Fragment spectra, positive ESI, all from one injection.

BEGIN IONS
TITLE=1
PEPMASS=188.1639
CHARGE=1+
69.0712 100 C5H9+
107.0848 47 C8H11+ (C2H11NO2 lost)
135.1173 40 C10H15+ (2 H2O + NH3 lost)
93.0709 37 C7H9+ (C3H13NO2 lost)
41.0422 37
97.0657 27 C6H9O+ (C4H13NO lost)
55.0563 26
111.0809 23 C7H11O+ (C3H11NO lost)
100.0766 21 C5H10NO+ (C5H12O lost)
83.0870 18 C6H11+
91.0571 16
44.0163 15
84.9597 15
67.0588 15
128.1465 15
153.1223 15
67.0550 15 C5H7+
95.0840 14
END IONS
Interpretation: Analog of 3-Hydroxydecanoic acid (CCCCCCCC(O)CC(=O)O); mass difference -0.9840, +HN -O. 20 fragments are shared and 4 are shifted. That gives C10H21NO2 ([M+H]+). Probably O replaced by NH (such as acid to amide); the site is not known. The formula is firmer than the structure. It comes off at 3.4 min.

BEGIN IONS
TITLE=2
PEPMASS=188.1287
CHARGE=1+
86.0974 100 C5H12N+
128.1062 24 C7H14NO+ (C2H4O2 lost)
44.0526 24
146.1164 16 C7H16NO2+ (C2H2O lost)
170.1170 14 C9H16NO2+ (H2O lost)
57.0717 7
43.0219 4
116.0551 3
146.0224 2
41.0409 2
84.9591 2
101.9600 2
85.9755 2
55.0220 2
116.1042 1
86.9609 1
188.1265 1 C9H18NO3+ precursor
103.9979 1
END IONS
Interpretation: Likely formula C9H17NO3 ([M+H]+, ion C9H18NO3+). Class: Carboxylic acids and derivatives. Confidence 1.00. It comes off at 3.2 min.
Chance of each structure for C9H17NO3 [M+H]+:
  3-[acetyl(butyl)amino]propanoic acid, CCCCN(CCC(=O)O)C(C)=O: 46%
  none of these: 54%

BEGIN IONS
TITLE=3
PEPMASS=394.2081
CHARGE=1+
69.0348 100 C4H5O+
155.0707 59 C8H11O3+
87.0450 36 C4H7O2+
173.0810 32 C8H13O4+
259.1192 27 C12H19O6+
291.1461 26 C13H23O7+
205.1093 26 C9H17O5+
101.0602 22 C5H9O2+
119.0707 22 C5H11O3+
187.1000 13
241.1077 13
377.1624 9
59.0523 6
41.0411 4
377.1805 3
377.2048 3
147.0437 3
43.0214 2
END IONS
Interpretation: Likely formula C17H28O9 ([M+NH4]+, ion C17H32NO9+). Class: Carboxylic acids and derivatives. Confidence 0.96. It comes off at 4.3 min.
Chance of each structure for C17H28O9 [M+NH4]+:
  COC(=O)CC(C)OC(=O)CC(C)OC(=O)CC(C)OC(=O)CC(C)O (in silico): 18%
  none of these: 82%

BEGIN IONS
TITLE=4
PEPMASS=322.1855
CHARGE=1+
101.0599 100 C5H9O2+
187.0966 47 C9H15O4+
83.0508 44 C5H7O+
69.0334 39 C4H5O+
87.0443 36 C4H7O2+
169.0871 35 C9H13O3+
59.0499 31 C3H7O+
55.0571 24
115.0731 23
119.0696 20 C5H11O3+
201.1119 18 C10H17O4+
155.0762 14
201.1058 8
73.0632 7
88.0760 3
END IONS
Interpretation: Likely formula C14H24O7 ([M+NH4]+, ion C14H28NO7+). Confidence 0.98. It comes off at 4.2 min.
Chance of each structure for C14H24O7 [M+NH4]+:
  COC(=O)CC(C)OC(=O)CC(C)OC(=O)CC(C)OC: 14%
  CCC(CC(=O)OC(C)CC(=O)OC)OC(=O)CC(C)O (in silico): 3%
  none of these: 83%

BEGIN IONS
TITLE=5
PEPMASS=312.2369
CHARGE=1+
89.0603 100 C4H9O2+
295.2115 60 C14H31O6+ (NH3 lost)
45.0364 41
133.0861 36 C6H13O3+
101.0963 23 C6H13O+
145.1212 22 C8H17O2+
239.1472 15 C10H23O6+ (C4H11N lost)
177.1112 11
57.0721 9
189.1512 7
55.0555 4
254.1117 3
151.0974 3
87.0437 3
251.1789 3
81.0695 2
73.0294 2
103.0729 2
END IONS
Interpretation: Likely formula C14H30O6 ([M+NH4]+, ion C14H34NO6+). Confidence 0.93. It comes off at 3.9 min.
Chance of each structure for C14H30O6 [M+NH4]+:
  2-[2-[2-[2-(2-butoxyethoxy)ethoxy]ethoxy]ethoxy]ethanol, CCCCOCCOCCOCCOCCOCCO: 46%
  none of these: 54%

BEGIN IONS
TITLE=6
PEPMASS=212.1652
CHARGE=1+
81.0701 100 C6H9+
93.0700 90 C7H9+
79.0548 82 C6H7+
91.0556 78 C7H7+
67.0547 71 C5H7+
77.0391 49 C6H5+
95.0860 35 C7H11+
149.1323 32 C11H17+ (CH5NO2 lost)
55.0557 31 C4H7+
105.0706 30 C8H9+
57.0364 28
159.1161 27 C12H15+ (2 H2O + NH3 lost)
69.0715 27 C5H9+
121.1013 26 C9H13+ (C3H9NO2 lost)
107.0831 26
97.0672 24
133.1018 20 C10H13+ (C2H9NO2 lost)
131.0842 19 C10H11+ (C2H11NO2 lost)
END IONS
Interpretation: Composition C12H22NO2+; not identified further. Confidence 1.00. It comes off at 4.3 min.

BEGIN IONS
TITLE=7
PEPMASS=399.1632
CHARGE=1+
399.1637 100 C17H28NaO9+ precursor
295.1168 22
209.0815 14 C11H13O4+
299.1099 11 C12H20NaO7+
381.1314 6
213.0726 5 C8H14NaO5+
213.0859 3
195.0717 2
END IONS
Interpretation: Likely formula C17H28O9 ([M+Na]+, ion C17H28NaO9+). Class: Carboxylic acids and derivatives. Confidence 0.97. It comes off at 4.3 min.
Chance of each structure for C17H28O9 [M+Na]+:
  COC(=O)CC(C)OC(=O)CC(C)OC(=O)CC(C)OC(=O)CC(C)O (in silico): 20%
  none of these: 80%

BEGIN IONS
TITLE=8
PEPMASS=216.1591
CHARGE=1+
180.1385 100 C11H18NO+ (2 H2O lost)
69.0712 87 C5H9+
152.1431 71 C10H18N+ (CH2O2 + H2O lost)
135.1159 68 C10H15+ (CH7NO3 lost)
107.0861 59 C8H11+
93.0701 58 C7H9+
153.1277 51 C10H17O+ (CH5NO2 lost)
198.1483 45 C11H20NO2+ (H2O lost)
95.0862 41 C7H11+
79.0547 40 C6H7+
170.1550 37 C10H20NO+ (CH2O2 lost)
67.0557 34 C5H7+
97.0658 31 C6H9O+
81.0703 26 C6H9+
111.1162 26 C8H15+
83.0883 23
91.0561 22
55.0558 22 C4H7+
END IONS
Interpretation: Likely formula C11H21NO3 ([M+H]+, ion C11H22NO3+). Class: Fatty Acyls. Confidence 1.00. It comes off at 3.8 min.
Chance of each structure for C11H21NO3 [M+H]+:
  11-amino-11-oxoundecanoic acid, NC(=O)CCCCCCCCCC(=O)O (in silico): 18%
  none of these: 82%

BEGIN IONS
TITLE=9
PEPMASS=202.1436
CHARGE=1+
93.0697 100 C7H9+
121.1018 93 C9H13+ (CH7NO3 lost)
101.9512 73
79.0551 68 C6H7+
166.1218 67 C10H16NO+ (2 H2O lost)
114.9570 66
138.1261 65
69.0713 59 C5H9+
97.1004 49 C7H13+
98.9694 45
184.1349 44 C10H18NO2+ (H2O lost)
55.0556 44 C4H7+
86.0633 40
139.1143 38
142.9636 37
84.9586 36
123.0824 32
97.9712 30
END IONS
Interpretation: Likely formula C10H19NO3 ([M+H]+, ion C10H20NO3+). Confidence 0.97. It comes off at 3.3 min.
Chance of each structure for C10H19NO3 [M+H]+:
  10-amino-10-oxodecanoic acid, NC(=O)CCCCCCCCC(=O)O: 43%
  none of these: 57%

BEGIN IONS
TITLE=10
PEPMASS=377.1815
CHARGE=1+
69.0351 100 C4H5O+
101.0604 38 C5H9O2+
155.0697 36 C8H11O3+
87.0442 30 C4H7O2+
173.0779 27
119.0705 17 C5H11O3+
205.1090 11 C9H17O5+
291.1418 7 C13H23O7+ (C4H6O2 lost)
59.0500 6 C3H7O+
259.1151 6
187.0985 4 C9H15O4+
119.0816 4
131.0849 3
173.0207 2
241.0999 2
71.0881 1
END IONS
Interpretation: Likely formula C17H28O9 ([M+H]+, ion C17H29O9+). Class: Carboxylic acids and derivatives. Confidence 0.96. It comes off at 4.3 min.
Chance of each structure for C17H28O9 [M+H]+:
  COC(=O)CC(C)OC(=O)CC(C)OC(=O)CC(C)OC(=O)CC(C)O (in silico): 15%
  COC(C)CC(=O)OC(C)CC(=O)OC(C)CC(=O)OC(C)CC(=O)O (in silico): 3%
  none of these: 82%

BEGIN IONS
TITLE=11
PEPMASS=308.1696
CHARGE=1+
69.0347 100 C4H5O+
101.0601 87 C5H9O2+
87.0446 66 C4H7O2+
119.0706 56 C5H11O3+
59.0510 33
155.0707 32 C8H11O3+
173.0810 30 C8H13O4+
205.1060 25 C9H17O5+
187.0968 10 C9H15O4+
259.1164 5 C12H19O6+ (CH7NO lost)
45.0366 5
291.1483 5
43.0204 5
245.1117 3
41.0412 3
113.0262 3
105.0557 2
220.8784 2
END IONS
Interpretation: Likely formula C13H22O7 ([M+NH4]+, ion C13H26NO7+). Class: Carboxylic acids and derivatives. Confidence 1.00. It comes off at 3.6 min.
Chance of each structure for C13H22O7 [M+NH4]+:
  COC(=O)CC(C)OC(=O)CC(C)OC(=O)CC(C)O: 46%
  none of these: 54%

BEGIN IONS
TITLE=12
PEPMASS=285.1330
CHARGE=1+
69.0345 100 C4H5O+
111.0432 90 C6H7O2+
129.0562 56 C6H9O3+
85.0280 52 C4H5O2+
83.0522 52
93.0703 46 C7H9+
121.0652 44 C8H9O+
73.0316 40
147.0638 40
91.0554 32 C7H7+
103.0407 31 C4H7O3+
99.0420 28
77.0359 25
45.0406 24
55.0532 14 C4H7+
84.9624 13
43.0266 12
57.0341 11 C3H5O+
END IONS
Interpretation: Likely formula C14H20O6 ([M+H]+, ion C14H21O6+). Confidence 0.96. It comes off at 2.9 min.
Chance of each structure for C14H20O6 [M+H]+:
  Cc1ccc(C2OCC(O)C(C(O)C(O)CO)O2)cc1: 11%
  Cc1ccc(C2OC(CO)C(O)C(C(O)CO)O2)cc1: 9%
  OCC(O)C1OCc2ccccc2COC1C(O)CO: 6%
  none of these: 74%

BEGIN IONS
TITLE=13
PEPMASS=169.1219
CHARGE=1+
79.0541 100 C6H7+ (C4H10O2 lost)
77.0432 48
67.0552 48 C5H7+
55.0542 40 C4H7+
107.0850 23 C8H11+ (C2H6O2 lost)
89.0383 21 C7H5+ (C3H12O2 lost)
85.0653 20 C5H9O+ (C5H8O lost)
81.0774 20
41.0429 19
81.0709 16 C6H9+ (C4H8O2 lost)
86.9746 14
57.0741 11
91.0527 7
43.0567 5
END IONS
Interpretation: Composition C10H17O2+; not identified further. Confidence 1.00. It comes off at 3.4 min.

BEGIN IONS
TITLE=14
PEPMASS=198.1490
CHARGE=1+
69.0708 100 C5H9+
79.0555 82 C6H7+
91.0550 78 C7H7+
152.1419 66
135.1180 65 C10H15+ (CH5NO2 lost)
67.0555 65 C5H7+
93.0719 64
107.0843 61 C8H11+ (C3H9NO2 lost)
55.0559 49 C4H7+
97.0642 48 C6H9O+
95.0851 42 C7H11+
43.0598 39
101.9502 36
153.1276 35 C10H17O+ (CH3NO lost)
77.0412 31
163.1138 29 C11H15O+ (H2O + NH3 lost)
198.1518 29
84.9586 28
END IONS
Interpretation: Composition C11H20NO2+; not identified further. Confidence 0.99. It comes off at 3.8 min.
Chance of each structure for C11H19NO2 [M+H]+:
  azacyclododecane-2,12-dione, O=C1CCCCCCCCCC(=O)N1: 10%
  none of these: 90%

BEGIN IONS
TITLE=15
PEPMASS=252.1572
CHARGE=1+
73.0299 100 C3H5O2+
252.1550 65 C12H23NNaO3+ precursor
89.0608 38
45.0373 27
207.1665 25
46.0700 18
91.0541 13 C7H7+
45.0447 12
234.1445 12 C12H21NNaO2+ (H2O lost)
151.0924 10
135.1172 9 C10H15+
41.0431 9
207.1416 8
57.0703 8 C4H9+
166.0756 7
87.0457 7 C4H7O2+
145.1196 7
133.0902 7
END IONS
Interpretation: Likely formula C12H23NO3 ([M+Na]+, ion C12H23NNaO3+). Class: Fatty Acyls. This ion alone may not settle the call. Confidence 0.93. It comes off at 4.4 min.

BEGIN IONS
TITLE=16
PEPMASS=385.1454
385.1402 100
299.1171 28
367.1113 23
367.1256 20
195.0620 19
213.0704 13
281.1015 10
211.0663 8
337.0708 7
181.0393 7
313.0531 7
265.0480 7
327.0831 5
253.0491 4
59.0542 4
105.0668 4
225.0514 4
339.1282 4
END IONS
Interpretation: Not annotated. It comes off at 3.8 min.

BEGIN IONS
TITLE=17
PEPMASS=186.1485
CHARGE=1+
81.0707 100 C6H9+
84.9603 56
67.0558 52 C5H7+
79.0551 34 C6H7+
55.0560 25 C4H7+
123.1171 16 C9H15+ (CH5NO2 lost)
91.0549 11 C7H7+ (C3H13NO2 lost)
169.1219 9 C10H17O2+ (NH3 lost)
133.1013 9 C10H13+ (2 H2O + NH3 lost)
41.0426 8
65.0399 8 C5H5+
97.9695 7
56.9443 7
95.0867 6 C7H11+ (C3H9NO2 lost)
77.0392 6 C6H5+
151.1118 6 C10H15O+ (H2O + NH3 lost)
105.0713 6 C8H9+ (C2H11NO2 lost)
85.0649 5 C5H9O+
END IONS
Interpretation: Composition C10H20NO2+; not identified further. Confidence 1.00. It comes off at 3.4 min.

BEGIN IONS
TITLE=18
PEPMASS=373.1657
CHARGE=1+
299.0900 100 C17H15O5+ (C4H10O lost)
123.0448 97 C7H7O2+
268.9980 49
355.1530 38 C21H23O5+ (H2O lost)
221.1163 25 C13H17O3+
252.1172 21
81.0732 12
73.0493 11
95.0872 10 C7H11+
67.0556 8 C5H7+
151.0361 8
95.0452 7
75.0454 6 C3H7O2+
177.0487 4
165.0615 4
END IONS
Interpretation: Likely formula C21H24O6 ([M+H]+, ion C21H25O6+). Confidence 0.94. It comes off at 4.3 min.

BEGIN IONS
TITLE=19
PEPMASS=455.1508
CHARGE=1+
455.1572 100
107.0491 47 C7H7O+
215.0708 27 C13H11O3+
199.0760 26 C13H11O2+
349.1288 19
169.0631 19
361.1057 19 C22H17O5+ (C6H6O lost)
343.0912 18
227.0692 15 C14H11O3+
332.1035 12
181.0648 10 C13H9O+
315.0937 8
257.0913 7
239.0735 7
229.0846 7
175.0413 7
195.0877 6
255.0762 5
END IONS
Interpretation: Tentative: epsilon-viniferin (C28H22O6, [M+H]+), Oc1ccc(C=Cc2cc(O)cc3c2C(c2cc(O)cc(O)c2)C(c2ccc(O)cc2)O3)cc1, or a close isomer. It comes off at 3.9 min.

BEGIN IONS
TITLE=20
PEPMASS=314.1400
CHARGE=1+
177.0546 100 C10H9O3+ feruloyl acylium
145.0285 69 C9H5O2+
121.0667 61 C8H9O+ (piece *CCc1ccc(O)cc1)
117.0328 36 C8H5O+
77.0399 23 C6H5+ phenyl
103.0565 23
89.0397 21 C7H5+
93.0697 21 C7H9+
94.0700 14
314.1386 13 C18H20NO4+ precursor
91.0548 11 C7H7+ benzyl/tropylium
134.0367 7
117.0419 7
84.9578 6
149.0548 6
106.0406 5
92.0595 5
95.0473 2
END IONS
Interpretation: [M+H]+, C18H19NO4, COc1cc(C=CC(=O)NCCc2ccc(O)cc2)ccc1O, feruloyltyramine [level 2] Stereochemistry is not determined. Compound class: Benzenoids / Phenols. It comes off at 3.5 min.

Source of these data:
Source given for the study: unidentified soil organisms
Mass spectrometer: TripleTOF 5600
Study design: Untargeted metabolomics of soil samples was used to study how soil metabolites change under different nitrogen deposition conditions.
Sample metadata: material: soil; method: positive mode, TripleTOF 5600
Title: Nitrogen deposition soil samples
